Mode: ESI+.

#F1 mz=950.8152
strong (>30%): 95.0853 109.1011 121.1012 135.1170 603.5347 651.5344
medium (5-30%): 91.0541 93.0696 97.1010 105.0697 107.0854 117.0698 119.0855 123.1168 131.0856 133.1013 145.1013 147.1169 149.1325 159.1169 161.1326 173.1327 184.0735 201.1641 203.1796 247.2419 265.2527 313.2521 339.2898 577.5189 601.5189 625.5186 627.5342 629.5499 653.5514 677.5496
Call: triacylglycerol; TG 58:7; C61H104O6; [M+NH4]+. RT = 70.8 min

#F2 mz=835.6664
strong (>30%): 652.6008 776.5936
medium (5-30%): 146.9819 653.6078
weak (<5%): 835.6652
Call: Ion C47H93N2NaO6P+, likely [M+Na]+ of C47H93N2O6P; structure open. Likely class: Sphingolipids. Estimated probability 0.96. RT = 64.9 min

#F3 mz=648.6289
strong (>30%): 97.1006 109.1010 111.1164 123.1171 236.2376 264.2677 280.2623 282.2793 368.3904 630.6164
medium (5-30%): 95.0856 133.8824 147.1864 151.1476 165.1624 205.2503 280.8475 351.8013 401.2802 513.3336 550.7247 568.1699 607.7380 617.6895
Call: ceramide; Cer 42:2;O2; C42H81NO3; [M+H]+. RT = 65.3 min

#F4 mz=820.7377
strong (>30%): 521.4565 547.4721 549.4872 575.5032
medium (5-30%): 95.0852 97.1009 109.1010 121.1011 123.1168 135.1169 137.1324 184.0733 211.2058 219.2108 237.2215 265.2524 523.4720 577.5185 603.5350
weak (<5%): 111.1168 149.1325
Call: Lipid: TG 48:2 (C51H94O6, [M+NH4]+). Sum composition; the individual chains are not resolved. RT = 69.9 min

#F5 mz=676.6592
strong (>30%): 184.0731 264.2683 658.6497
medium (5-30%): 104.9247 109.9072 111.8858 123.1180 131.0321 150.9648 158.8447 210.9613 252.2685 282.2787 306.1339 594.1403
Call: [M+H]+ of Cer 18:1;O2/26:1, C44H85NO3 (rule-based lipid annotation). RT = 65.9 min

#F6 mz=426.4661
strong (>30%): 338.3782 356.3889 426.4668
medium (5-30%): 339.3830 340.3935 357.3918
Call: Fragment formulas: 356.3889 C23H50NO+, 338.3782 C23H48N+. The ion is C28H60NO+. Likely class: Organonitrogen compounds. Estimated probability 0.98. RT = 68.5 min

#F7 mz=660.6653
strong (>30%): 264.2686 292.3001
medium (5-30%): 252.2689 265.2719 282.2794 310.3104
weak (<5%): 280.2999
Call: Cer 44:1;O2, C44H87NO3, [M+H-H2O]+; ceramide by its class-specific fragments. Only the total of carbons and double bonds is known. RT = 67.3 min

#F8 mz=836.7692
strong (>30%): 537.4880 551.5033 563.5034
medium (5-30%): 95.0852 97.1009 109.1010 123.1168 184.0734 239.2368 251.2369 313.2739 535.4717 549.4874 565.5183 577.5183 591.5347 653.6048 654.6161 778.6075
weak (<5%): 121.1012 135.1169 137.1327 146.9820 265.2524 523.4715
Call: Main product ions: 563.5034 C36H67O4+, 551.5033 C35H67O4+. Lipid: TG 49:1 (C52H98O6, [M+NH4]+). Only the total of carbons and double bonds is known. RT = 71.1 min

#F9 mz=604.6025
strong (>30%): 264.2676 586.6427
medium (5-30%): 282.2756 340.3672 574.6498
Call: Cer 18:1;O2/22:0, C40H79NO3, [M+H-H2O]+; ceramide by its class-specific fragments. Double-bond positions are not determined. RT = 64.1 min

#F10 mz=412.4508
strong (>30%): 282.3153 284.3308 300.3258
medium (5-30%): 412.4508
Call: Ion C27H58NO+, likely [M]+ of C27H58NO; structure open. Likely class: Organonitrogen compounds. Estimated probability 0.92. RT = 67.2 min

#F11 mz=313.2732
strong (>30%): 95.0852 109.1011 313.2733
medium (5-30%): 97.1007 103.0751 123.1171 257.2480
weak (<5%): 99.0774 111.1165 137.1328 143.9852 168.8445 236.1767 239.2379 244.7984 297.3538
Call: Assigned ions: 257.2480 C16H33O2+, 123.1171 C9H15+, 109.1011 C8H13+, 103.0751 C5H11O2+, 97.1007 C7H13+, 95.0852 C7H11+. The ion is C19H37O3+. Likely class: Glycerolipids. Estimated probability 1.00. RT = 65.8 min

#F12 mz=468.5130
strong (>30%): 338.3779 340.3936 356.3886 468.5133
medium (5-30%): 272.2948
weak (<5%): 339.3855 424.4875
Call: Ion C31H66NO+, likely [M]+ of C31H66NO; structure open. Estimated probability 0.85. RT = 70.3 min

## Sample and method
Source: Homo sapiens
Acquired on: LTQ Orbitrap Velos
This injection: method: lipidomics LC-MS/MS, positive mode, HSS T3, LTQ Orbitrap Velos; treatment: icMERS-CoV infection; time: 48 h; material: primary lung fibroblasts
Title: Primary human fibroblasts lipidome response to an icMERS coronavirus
